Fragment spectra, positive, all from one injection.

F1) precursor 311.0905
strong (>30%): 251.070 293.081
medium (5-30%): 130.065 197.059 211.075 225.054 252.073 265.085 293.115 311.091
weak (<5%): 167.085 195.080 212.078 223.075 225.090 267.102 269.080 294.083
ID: The ion is C18H15O5+. RT = 2.8 min.
Assigned peaks: m/z 197.059 C13H9O2+; m/z 211.075 C14H11O2+; m/z 225.054 C14H9O3+; m/z 225.090 C15H13O2+; m/z 251.070 C16H11O3+; m/z 265.085 C17H13O3+; m/z 293.081 C18H13O4+; m/z 311.091 precursor

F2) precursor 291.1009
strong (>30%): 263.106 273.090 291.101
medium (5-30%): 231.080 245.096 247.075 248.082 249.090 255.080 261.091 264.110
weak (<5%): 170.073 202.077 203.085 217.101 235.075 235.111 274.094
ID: The ion is C19H15O3+. RT = 2.8 min.
Assigned peaks: m/z 203.085 C16H11+; m/z 217.101 C17H13+; m/z 231.080 C17H11O+; m/z 235.075 C16H11O2+; m/z 235.111 C17H15O+; m/z 245.096 C18H13O+; m/z 247.075 C17H11O2+; m/z 249.090 C17H13O2+; m/z 255.080 C19H11O+; m/z 261.091 C18H13O2+; m/z 263.106 C18H15O2+; m/z 273.090 C19H13O2+; m/z 291.101 precursor

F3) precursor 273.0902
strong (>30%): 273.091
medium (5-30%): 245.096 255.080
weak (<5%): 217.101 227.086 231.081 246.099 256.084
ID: The ion is C19H13O2+. RT = 2.8 min.
Assigned peaks: m/z 217.101 C17H13+; m/z 227.086 C18H11+; m/z 231.081 C17H11O+; m/z 245.096 C18H13O+; m/z 255.080 C19H11O+; m/z 273.091 precursor

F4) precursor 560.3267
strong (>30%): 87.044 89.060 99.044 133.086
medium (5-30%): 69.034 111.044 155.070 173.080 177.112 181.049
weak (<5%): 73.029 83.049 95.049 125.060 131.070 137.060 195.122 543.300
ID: C24H50NO13+; most likely C24H46O13 as [M+NH4]+. No structure assigned. RT = 2.8 min.
Assigned peaks: m/z 69.034 C4H5O+; m/z 87.044 C4H7O2+; m/z 89.060 C4H9O2+; m/z 95.049 C6H7O+; m/z 99.044 C5H7O2+; m/z 111.044 C6H7O2+; m/z 125.060 C7H9O2+; m/z 133.086 C6H13O3+; m/z 155.070 C8H11O3+; m/z 173.080 C8H13O4+; m/z 177.112 C8H17O4+; m/z 181.049 C9H9O4+

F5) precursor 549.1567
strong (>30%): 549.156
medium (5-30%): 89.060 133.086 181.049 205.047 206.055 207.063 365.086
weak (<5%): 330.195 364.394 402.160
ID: C24H30NaO13+; most likely C24H30O13 as [M+Na]+. No structure assigned. RT = 2.9 min.
Assigned peaks: m/z 89.060 C4H9O2+; m/z 133.086 C6H13O3+; m/z 181.049 C9H9O4+; m/z 205.047 C9H10NaO4+; m/z 206.055 C9H11NaO4+•; m/z 207.063 C9H12NaO4+; m/z 365.086 C17H17O9+; m/z 549.156 precursor
Chance of each structure for C24H30O13 [M+Na]+: COc1cc(C(=O)OCC2OC(Oc3c(OC)cc(CO)cc3OC)C(O)C(O)C2O)cc(OC)c1O (in silico), p=16%; COc1cc(C(=O)OCC2OC(Oc3cc(OC)c(OC)c(OC)c3)C(O)C(O)C2O)cc(OC)c1O, p=7%; COc1cc(OC)c(OC2OC(COC(=O)c3cc(OC)c(O)c(OC)c3)C(O)C(O)C2O)c(OC)c1 (in silico), p=3%; none of these, p=74%

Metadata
Organism: Homo sapiens
Acquired on: Q Exactive
Run details: extract: ethanol-water (9:1); material: stool; time: visit 2; method: C18 reverse phase, positive mode, Q Exactive; treatment: baseline (normal sleep)
Data set: ONR Primary - Stool
Keywords: metabolomics, GNPS, Humans, Sleep
Accession: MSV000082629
